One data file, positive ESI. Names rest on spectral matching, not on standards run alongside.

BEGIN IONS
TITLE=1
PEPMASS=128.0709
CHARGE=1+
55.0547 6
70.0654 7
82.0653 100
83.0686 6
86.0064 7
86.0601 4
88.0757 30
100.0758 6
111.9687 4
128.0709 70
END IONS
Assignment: Likely formula C6H9NO2 ([M+H]+, ion C6H10NO2+). Likely class: Carboxylic acids and derivatives. (p = 0.82). RT 0.3 min.
Possible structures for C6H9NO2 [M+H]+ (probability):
- 0.07 2,3,4,5-tetrahydropyridine-2-carboxylic acid, O=C(O)C1CCCC=N1
- 0.06 4-methyl-2,3-dihydro-1H-pyrrole-2-carboxylic acid, CC1=CNC(C(=O)O)C1
- 0.87 none of these
Annotated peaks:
- 128.0709 precursor
- 100.0758 C5H10NO+ loss of CO
- 82.0653 C5H8N+ loss of CH2O2
- 70.0654 C4H8N+ loss of C2H2O2
- 55.0547 C4H7+ loss of C2H3NO2

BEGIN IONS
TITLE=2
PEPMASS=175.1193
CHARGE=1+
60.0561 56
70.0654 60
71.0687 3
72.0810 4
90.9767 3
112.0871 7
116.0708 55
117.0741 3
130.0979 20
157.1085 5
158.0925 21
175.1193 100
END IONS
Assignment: Arginine, C6H14N4O2, [M+H]+, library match (level 2). SMILES N=C(N)NCCCC(N)C(=O)O. Compound class: Organic acids and derivatives / Carboxylic acids and derivatives. RT 0.4 min.
Annotated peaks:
- 175.1193 precursor
- 158.0925 C6H12N3O2+ loss of NH3
- 157.1085 C6H13N4O+ loss of H2O
- 130.0979 C5H12N3O+ loss of CH3NO
- 116.0708 C5H10NO2+ (piece *CCCC(N)C(=O)O)
- 112.0871 C5H10N3+ loss of CH5NO2
- 72.0810 C4H10N+ loss of C2H5N3O2
- 70.0654 C4H8N+ loss of C2H7N3O2

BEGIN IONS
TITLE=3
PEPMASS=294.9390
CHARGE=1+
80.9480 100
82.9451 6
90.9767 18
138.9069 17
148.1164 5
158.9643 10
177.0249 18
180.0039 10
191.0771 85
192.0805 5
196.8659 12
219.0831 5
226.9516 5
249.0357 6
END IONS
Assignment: Unassigned. RT 0.4 min.

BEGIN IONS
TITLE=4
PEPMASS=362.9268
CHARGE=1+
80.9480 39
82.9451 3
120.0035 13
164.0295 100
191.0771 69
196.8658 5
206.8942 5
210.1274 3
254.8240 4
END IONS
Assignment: Unassigned. RT 0.5 min.

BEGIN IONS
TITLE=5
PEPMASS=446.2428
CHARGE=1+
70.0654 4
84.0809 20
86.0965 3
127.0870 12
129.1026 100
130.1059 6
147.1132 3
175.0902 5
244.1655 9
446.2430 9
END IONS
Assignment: Likely formula C19H35N5O5S ([M+H]+, ion C19H36N5O5S+). Likely class: Polypeptides. (p = 0.98). RT 0.9 min.
Possible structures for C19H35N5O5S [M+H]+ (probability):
- 0.19 CSCCC(NC(=O)C(C)N)C(=O)NC(CCCCN)C(=O)N1CCCC1C(=O)O (in silico)
- 0.81 none of these
Annotated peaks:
- 446.2430 precursor
- 244.1655 C11H22N3O3+
- 175.0902 C7H15N2OS+
- 129.1026 C6H13N2O+
- 127.0870 C6H11N2O+
- 84.0809 C5H10N+

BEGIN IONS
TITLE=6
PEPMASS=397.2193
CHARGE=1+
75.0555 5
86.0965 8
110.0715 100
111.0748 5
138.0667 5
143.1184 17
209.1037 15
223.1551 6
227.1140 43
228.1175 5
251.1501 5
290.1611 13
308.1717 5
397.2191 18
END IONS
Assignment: Likely formula C17H28N6O5 ([M+H]+, ion C17H29N6O5+). Likely class: Polypeptides. (p = 0.99). RT 0.9 min.
Possible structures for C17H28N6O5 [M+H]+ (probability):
- 0.12 CC(C)CC(NC(=O)CN)C(=O)NC(Cc1cnc[nH]1)C(=O)NC(C)C(=O)O (in silico)
- 0.10 CCC(C)C(NC(=O)CN)C(=O)NC(Cc1cnc[nH]1)C(=O)NC(C)C(=O)O (in silico)
- 0.78 none of these
Annotated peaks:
- 397.2191 precursor
- 308.1717 C14H22N5O3+ loss of C3H7NO2
- 290.1611 C14H20N5O2+ loss of C3H9NO3
- 251.1501 C12H19N4O2+ loss of C5H10N2O3
- 227.1140 C9H15N4O3+ loss of C8H14N2O2
- 209.1037 C9H13N4O2+ loss of C8H16N2O3
- 143.1184 C7H15N2O+
- 138.0667 C6H8N3O+
- 110.0715 C5H8N3+
- 86.0965 C5H12N+
- 75.0555 C2H7N2O+

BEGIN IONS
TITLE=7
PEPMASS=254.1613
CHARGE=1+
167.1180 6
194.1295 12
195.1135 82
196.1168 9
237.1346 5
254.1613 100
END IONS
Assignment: Composition C11H20N5O2+; not identified further. Likely class: Carboxylic acids and derivatives. (p = 1.00). RT 0.9 min.
Annotated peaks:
- 254.1613 precursor
- 237.1346 C11H17N4O2+ loss of NH3
- 195.1135 C10H15N2O2+ loss of CH5N3
- 194.1295 C10H16N3O+ loss of CH4N2O
- 167.1180 C9H15N2O+ loss of C2H5N3O

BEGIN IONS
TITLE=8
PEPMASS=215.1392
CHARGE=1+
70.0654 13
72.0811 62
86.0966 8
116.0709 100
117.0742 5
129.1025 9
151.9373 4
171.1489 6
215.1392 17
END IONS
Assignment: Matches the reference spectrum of Valylproline. Formula C10H18N2O3, ion [M+H]+, structure CC(C)C(N)C(=O)N1CCCC1C(=O)O. Compound class: Organic acids and derivatives / Carboxylic acids and derivatives. RT 1.0 min.
Annotated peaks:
- 215.1392 precursor
- 129.1025 C6H13N2O+ loss of C4H6O2
- 116.0709 C5H10NO2+ (piece *N1CCCC1C(=O)O)
- 86.0966 C5H12N+ loss of C5H7NO3
- 72.0811 C4H10N+ valine immonium
- 70.0654 C4H8N+ pyrrolinium (proline/pyrrolidine immonium)

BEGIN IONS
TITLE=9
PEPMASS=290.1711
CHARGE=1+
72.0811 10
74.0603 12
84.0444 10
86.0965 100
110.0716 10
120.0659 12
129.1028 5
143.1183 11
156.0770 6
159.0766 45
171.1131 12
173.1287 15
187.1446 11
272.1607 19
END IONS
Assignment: Likely formula C12H23N3O5 ([M+H]+, ion C12H24N3O5+). (p = 0.98). RT 1.0 min.
Annotated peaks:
- 272.1607 C12H22N3O4+ loss of H2O
- 187.1446 C9H19N2O2+ loss of C3H5NO3
- 173.1287 C8H17N2O2+ loss of C4H7NO3
- 171.1131 C8H15N2O2+ loss of C4H9NO3
- 159.0766 C6H11N2O3+ loss of C6H13NO2
- 156.0770 C6H10N3O2+ loss of C6H14O3
- 143.1183 C7H15N2O+ loss of C5H9NO4
- 129.1028 C6H13N2O+ loss of C6H11NO4
- 120.0659 C4H10NO3+ loss of C8H14N2O2
- 110.0716 C5H8N3+ loss of C7H16O5
- 86.0965 C5H12N+
- 84.0444 C4H6NO+
- 74.0603 C3H8NO+
- 72.0811 C4H10N+

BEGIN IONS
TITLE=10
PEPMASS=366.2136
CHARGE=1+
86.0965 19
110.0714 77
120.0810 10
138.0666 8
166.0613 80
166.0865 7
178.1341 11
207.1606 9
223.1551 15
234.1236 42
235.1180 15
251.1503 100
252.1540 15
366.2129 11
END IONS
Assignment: Likely formula C17H27N5O4 ([M+H]+, ion C17H28N5O4+). (p = 0.99). RT 1.0 min.
Possible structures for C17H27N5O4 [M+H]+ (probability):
- 0.47 CC(C)CC(N)C(=O)NC(Cc1cnc[nH]1)C(=O)N1CCCC1C(=O)O
- 0.11 CCC(C)C(N)C(=O)NC(Cc1cnc[nH]1)C(=O)N1CCCC1C(=O)O
- 0.42 none of these
Annotated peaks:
- 366.2129 precursor
- 251.1503 C12H19N4O2+ loss of C5H9NO2
- 234.1236 C12H16N3O2+ loss of C5H12N2O2
- 223.1551 C11H19N4O+ loss of C6H9NO3
- 207.1606 C11H19N4+ loss of C6H9NO4
- 178.1341 C10H16N3+ loss of C7H12N2O4
- 166.0865 C9H12NO2+
- 166.0613 C7H8N3O2+
- 138.0666 C6H8N3O+
- 120.0810 C8H10N+
- 110.0714 C5H8N3+
- 86.0965 C5H12N+

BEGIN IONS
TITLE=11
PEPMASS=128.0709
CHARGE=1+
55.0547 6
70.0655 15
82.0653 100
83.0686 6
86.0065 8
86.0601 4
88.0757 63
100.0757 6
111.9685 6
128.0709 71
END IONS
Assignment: Likely formula C6H9NO2 ([M+H]+, ion C6H10NO2+). Likely class: Carboxylic acids and derivatives. (p = 0.82). RT 1.1 min.
Possible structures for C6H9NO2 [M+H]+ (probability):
- 0.11 2,3,4,5-tetrahydropyridine-2-carboxylic acid, O=C(O)C1CCCC=N1
- 0.06 4-methyl-2,3-dihydro-1H-pyrrole-2-carboxylic acid, CC1=CNC(C(=O)O)C1
- 0.83 none of these
Annotated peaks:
- 128.0709 precursor
- 100.0757 C5H10NO+ loss of CO
- 86.0601 C4H8NO+ loss of C2H2O
- 82.0653 C5H8N+ loss of CH2O2
- 70.0655 C4H8N+ loss of C2H2O2
- 55.0547 C4H7+ loss of C2H3NO2

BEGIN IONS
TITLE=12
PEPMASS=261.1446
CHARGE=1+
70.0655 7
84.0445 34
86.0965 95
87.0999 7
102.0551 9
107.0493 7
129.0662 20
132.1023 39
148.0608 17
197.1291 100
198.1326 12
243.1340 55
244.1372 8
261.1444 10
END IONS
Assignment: Likely formula C11H20N2O5 ([M+H]+, ion C11H21N2O5+). Likely class: Carboxylic acids and derivatives. (p = 0.97). RT 1.2 min.
Possible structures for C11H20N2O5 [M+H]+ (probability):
- 0.43 glutamylisoleucine, CCC(C)C(NC(=O)C(N)CCC(=O)O)C(=O)O
- 0.03 Glu-Leu, CC(C)CC(NC(=O)C(N)CCC(=O)O)C(=O)O
- 0.03 gamma-Glu-Ile, CCC(C)C(NC(=O)CCC(N)C(=O)O)C(=O)O
- 0.51 none of these
Annotated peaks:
- 261.1444 precursor
- 243.1340 C11H19N2O4+ loss of H2O
- 197.1291 C10H17N2O2+ loss of CH2O2 + H2O
- 148.0608 C5H10NO4+ loss of C6H11NO
- 132.1023 C6H14NO2+ loss of C5H7NO3
- 129.0662 C5H9N2O2+ loss of C6H12O3
- 107.0493 C7H7O+ loss of C4H14N2O4
- 102.0551 C4H8NO2+ loss of C7H13NO3
- 86.0965 C5H12N+ loss of C6H9NO5
- 84.0445 C4H6NO+ loss of C7H15NO4
- 70.0655 C4H8N+ loss of C7H13NO5

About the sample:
Organism or sample type: Staphylococcus aureus
MS platform: Q Exactive
Preparation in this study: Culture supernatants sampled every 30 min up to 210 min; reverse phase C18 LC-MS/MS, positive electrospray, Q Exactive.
Material: culture supernatant
Time: 060 min
Method: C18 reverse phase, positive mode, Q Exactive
Medium: cation-adjusted Mueller-Hinton broth
Title: U01 ReDU-MS2 Staphylococcus Aureus USA300 Orbitrap Tandem MS
